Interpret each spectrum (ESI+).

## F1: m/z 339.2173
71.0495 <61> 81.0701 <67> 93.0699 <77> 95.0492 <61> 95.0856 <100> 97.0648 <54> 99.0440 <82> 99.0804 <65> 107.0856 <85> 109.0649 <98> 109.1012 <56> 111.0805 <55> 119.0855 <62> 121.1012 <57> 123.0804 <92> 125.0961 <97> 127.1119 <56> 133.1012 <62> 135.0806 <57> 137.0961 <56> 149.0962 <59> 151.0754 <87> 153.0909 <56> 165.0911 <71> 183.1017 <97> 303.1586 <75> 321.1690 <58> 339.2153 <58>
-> Composition C19H31O5+; not identified further. Estimated probability 1.00. Retention 3.0 min.

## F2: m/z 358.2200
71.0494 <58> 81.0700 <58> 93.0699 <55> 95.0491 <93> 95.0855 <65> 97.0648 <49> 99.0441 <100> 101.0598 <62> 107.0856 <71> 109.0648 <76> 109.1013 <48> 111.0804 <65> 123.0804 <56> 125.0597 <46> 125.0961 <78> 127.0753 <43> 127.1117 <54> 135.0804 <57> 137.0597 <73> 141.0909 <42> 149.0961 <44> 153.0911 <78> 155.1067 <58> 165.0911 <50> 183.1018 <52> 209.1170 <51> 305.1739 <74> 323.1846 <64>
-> C18H32NO6+; most likely C18H28O6 as [M+NH4]+. No structure assigned. Estimated probability 0.92. Retention 2.7 min.

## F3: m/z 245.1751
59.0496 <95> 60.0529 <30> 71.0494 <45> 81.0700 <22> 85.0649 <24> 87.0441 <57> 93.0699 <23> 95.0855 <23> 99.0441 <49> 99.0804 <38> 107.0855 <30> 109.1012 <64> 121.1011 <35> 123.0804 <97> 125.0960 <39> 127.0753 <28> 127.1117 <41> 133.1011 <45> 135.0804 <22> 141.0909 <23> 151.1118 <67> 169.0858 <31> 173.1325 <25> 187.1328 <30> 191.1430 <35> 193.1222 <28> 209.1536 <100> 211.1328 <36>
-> C13H25O4+; most likely C13H24O4 as [M+H]+. No structure assigned. Estimated probability 0.96. Retention 2.1 min.

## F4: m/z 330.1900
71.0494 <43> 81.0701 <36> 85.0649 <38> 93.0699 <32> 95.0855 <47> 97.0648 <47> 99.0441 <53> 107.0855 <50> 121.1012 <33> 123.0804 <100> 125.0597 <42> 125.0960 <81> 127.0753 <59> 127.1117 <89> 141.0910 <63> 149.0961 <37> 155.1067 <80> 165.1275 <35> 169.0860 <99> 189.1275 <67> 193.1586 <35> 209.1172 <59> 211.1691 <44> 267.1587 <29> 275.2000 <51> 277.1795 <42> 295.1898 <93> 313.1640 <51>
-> C16H28NO6+; most likely C16H24O6 as [M+NH4]+. No structure assigned. Estimated probability 0.92. Retention 2.7 min.

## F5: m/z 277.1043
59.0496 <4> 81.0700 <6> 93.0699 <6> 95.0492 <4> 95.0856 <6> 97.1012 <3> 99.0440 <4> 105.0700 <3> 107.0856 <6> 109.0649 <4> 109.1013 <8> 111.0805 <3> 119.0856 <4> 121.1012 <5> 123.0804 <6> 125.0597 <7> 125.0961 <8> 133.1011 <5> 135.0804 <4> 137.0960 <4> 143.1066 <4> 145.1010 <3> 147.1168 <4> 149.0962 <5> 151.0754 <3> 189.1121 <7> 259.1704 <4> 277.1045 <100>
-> C13H18NaO5+; most likely C13H18O5 as [M+Na]+. No structure assigned. Estimated probability 0.94. Retention 2.6 min.

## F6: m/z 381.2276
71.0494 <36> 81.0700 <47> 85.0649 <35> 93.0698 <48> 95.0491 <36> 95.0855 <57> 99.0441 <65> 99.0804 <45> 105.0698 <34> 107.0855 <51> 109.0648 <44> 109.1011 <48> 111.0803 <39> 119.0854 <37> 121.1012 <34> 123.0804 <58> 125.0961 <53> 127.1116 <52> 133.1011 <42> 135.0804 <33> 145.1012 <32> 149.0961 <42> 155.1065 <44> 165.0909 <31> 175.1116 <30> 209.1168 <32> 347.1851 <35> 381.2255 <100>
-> Best ion formula, uncertain: C21H33O6+. Estimated probability 0.64. Retention 3.2 min.

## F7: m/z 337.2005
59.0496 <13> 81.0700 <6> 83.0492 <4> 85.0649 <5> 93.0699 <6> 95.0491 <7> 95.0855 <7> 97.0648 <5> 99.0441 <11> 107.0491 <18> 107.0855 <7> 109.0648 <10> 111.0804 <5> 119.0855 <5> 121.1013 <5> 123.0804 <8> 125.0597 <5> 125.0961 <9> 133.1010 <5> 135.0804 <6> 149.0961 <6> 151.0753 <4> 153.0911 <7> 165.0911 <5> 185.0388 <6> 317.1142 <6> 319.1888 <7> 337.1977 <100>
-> No annotation. Retention 2.6 min.

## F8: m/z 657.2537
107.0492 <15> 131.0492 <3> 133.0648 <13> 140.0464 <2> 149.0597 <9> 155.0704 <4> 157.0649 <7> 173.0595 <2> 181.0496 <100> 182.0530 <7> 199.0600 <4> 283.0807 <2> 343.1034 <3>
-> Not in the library, but it fragments like a known compound (O=C(CCc1ccc(O)cc1)CC(CCc1ccc(O)cc1)OC1OC(COC(=O)C=Cc2ccc(O)cc2)C(O)C(O)C1O) offset by +34.0055 = +H2O2. Likely C34H40O13, observed as [M+H]+. Most simply two hydroxyls across a double bond, position undetermined. The link is tentative. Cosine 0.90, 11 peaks. Retention 2.7 min.

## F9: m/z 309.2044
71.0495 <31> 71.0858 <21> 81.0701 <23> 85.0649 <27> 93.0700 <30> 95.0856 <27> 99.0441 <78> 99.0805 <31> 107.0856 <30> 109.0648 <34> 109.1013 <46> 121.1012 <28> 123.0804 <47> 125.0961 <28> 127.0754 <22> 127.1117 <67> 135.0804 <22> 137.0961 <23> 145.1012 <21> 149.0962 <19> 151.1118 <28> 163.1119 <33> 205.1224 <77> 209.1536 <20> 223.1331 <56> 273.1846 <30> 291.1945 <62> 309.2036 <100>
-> Not annotated. Retention 3.0 min.

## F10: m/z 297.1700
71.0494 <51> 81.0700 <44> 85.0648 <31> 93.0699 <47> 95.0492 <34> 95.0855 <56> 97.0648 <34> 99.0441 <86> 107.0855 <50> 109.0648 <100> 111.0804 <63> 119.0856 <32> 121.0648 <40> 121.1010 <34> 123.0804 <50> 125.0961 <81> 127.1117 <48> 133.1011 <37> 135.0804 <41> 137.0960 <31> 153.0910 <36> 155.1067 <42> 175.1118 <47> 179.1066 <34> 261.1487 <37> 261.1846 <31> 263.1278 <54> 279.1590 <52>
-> Composition C16H25O5+; not identified further. Another ion of the same compound would help confirm this. Estimated probability 0.96. Retention 2.6 min.

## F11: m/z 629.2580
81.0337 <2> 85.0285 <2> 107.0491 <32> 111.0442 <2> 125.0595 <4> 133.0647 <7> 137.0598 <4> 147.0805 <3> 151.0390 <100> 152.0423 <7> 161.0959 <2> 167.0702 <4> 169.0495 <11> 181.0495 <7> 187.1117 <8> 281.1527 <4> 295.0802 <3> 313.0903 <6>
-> Composition C33H41O12+; not identified further. Estimated probability 0.96. Retention 2.6 min.

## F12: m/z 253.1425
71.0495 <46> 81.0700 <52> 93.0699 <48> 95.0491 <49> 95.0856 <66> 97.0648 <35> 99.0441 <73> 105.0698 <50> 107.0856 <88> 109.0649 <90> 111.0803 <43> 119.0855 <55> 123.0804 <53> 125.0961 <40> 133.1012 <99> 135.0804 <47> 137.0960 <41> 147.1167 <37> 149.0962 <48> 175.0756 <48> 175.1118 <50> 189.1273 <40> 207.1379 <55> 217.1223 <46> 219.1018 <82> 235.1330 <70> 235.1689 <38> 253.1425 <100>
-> Best ion formula, uncertain: C14H21O4+. Estimated probability 0.89. Retention 2.6 min.

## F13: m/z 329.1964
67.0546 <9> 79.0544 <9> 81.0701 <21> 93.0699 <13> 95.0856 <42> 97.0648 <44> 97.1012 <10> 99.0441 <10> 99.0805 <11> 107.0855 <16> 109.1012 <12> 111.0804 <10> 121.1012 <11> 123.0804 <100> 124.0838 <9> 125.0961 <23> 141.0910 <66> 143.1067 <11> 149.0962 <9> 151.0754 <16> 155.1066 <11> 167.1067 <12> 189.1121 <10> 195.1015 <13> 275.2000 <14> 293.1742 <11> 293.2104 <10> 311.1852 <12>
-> Best ion formula, uncertain: C17H29O6+. Estimated probability 0.87. Retention 3.1 min.

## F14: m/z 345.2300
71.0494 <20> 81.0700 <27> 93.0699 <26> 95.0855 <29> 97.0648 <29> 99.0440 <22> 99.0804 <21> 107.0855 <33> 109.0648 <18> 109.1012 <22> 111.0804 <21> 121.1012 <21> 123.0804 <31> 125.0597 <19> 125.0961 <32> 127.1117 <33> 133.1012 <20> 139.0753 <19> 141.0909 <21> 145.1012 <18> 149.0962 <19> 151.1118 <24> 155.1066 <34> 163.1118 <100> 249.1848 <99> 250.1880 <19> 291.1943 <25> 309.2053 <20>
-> Composition C18H33O6+; not identified further. Estimated probability 0.94. Retention 2.9 min.

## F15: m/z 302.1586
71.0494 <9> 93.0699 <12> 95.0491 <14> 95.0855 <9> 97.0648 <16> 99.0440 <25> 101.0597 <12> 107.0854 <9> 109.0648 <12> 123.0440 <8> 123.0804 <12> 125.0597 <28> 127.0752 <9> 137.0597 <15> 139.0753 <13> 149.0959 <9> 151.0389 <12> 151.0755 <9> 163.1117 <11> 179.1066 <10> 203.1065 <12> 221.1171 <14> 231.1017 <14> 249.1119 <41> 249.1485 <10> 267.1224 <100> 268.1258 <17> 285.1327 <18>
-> C14H24NO6+; most likely C14H20O6 as [M+NH4]+. No structure assigned. Estimated probability 0.99. Retention 2.0 min.

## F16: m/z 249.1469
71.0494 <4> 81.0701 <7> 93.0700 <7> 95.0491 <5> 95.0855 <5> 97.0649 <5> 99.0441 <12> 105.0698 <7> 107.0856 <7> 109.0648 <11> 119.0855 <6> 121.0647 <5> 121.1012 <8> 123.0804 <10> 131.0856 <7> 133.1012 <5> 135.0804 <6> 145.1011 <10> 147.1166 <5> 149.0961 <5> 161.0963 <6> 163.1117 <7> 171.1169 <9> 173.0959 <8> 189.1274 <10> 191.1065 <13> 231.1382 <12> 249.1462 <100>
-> Not annotated. Retention 2.5 min.

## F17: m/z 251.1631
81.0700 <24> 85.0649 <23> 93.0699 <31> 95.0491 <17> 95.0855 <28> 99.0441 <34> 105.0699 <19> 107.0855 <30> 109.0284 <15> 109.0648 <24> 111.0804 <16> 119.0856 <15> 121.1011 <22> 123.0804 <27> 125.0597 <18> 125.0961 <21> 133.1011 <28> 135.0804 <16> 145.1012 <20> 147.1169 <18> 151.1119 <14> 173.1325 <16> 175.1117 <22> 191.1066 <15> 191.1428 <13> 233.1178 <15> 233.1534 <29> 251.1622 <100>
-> No annotation. Retention 2.8 min.

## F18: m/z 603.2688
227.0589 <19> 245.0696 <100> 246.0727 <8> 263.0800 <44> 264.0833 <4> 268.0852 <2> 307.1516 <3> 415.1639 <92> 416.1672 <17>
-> No confident match or formula. Retention 2.3 min.

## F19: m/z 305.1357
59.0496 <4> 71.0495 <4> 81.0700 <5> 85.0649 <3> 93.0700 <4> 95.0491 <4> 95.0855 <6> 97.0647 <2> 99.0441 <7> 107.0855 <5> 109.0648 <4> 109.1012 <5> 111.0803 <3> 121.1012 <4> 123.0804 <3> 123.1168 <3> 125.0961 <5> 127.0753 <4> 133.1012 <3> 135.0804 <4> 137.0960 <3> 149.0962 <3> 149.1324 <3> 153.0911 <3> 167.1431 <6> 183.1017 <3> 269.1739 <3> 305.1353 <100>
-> C15H22NaO5+; most likely C15H22O5 as [M+Na]+. No structure assigned. Estimated probability 0.92. Retention 2.6 min.

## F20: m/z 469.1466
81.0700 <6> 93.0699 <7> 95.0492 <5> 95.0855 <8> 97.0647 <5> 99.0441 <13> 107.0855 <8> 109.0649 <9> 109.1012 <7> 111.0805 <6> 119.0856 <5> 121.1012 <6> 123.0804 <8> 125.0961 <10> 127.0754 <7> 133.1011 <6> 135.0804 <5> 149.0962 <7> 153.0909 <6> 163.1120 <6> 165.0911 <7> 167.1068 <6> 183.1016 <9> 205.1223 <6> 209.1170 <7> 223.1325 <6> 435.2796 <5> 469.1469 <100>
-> C23H26NaO9+; most likely C23H26O9 as [M+Na]+. No structure assigned. Likely class: Benzene and substituted derivatives. Another ion of the same compound would help confirm this. Estimated probability 0.90. Retention 3.3 min.

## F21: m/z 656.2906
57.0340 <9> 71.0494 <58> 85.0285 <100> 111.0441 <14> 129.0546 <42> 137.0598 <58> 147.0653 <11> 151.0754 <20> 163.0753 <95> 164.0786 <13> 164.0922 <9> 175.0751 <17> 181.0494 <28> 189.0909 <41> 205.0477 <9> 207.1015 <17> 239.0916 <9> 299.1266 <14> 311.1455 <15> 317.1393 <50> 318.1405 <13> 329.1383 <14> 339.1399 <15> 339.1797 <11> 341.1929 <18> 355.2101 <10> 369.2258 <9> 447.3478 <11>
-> C31H46NO14+; most likely C31H42O14 as [M+NH4]+. No structure assigned. Estimated probability 0.95. Retention 2.1 min.

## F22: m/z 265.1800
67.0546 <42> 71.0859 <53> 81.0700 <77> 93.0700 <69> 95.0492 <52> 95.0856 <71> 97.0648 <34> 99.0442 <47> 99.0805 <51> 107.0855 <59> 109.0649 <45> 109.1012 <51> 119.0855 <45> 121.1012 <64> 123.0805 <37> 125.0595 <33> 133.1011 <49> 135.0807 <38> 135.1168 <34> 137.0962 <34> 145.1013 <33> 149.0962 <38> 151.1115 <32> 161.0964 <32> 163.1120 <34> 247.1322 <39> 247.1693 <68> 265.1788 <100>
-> Composition C16H25O3+; not identified further. Estimated probability 1.00. Retention 3.2 min.

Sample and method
Species: Homo sapiens
MS platform: Q Exactive
Study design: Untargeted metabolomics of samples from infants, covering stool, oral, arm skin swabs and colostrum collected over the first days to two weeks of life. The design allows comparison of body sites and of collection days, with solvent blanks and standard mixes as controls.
Material: arm skin swab
Time: day 4
Method: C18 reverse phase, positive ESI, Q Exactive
Extract: ethanol-water (9:1)
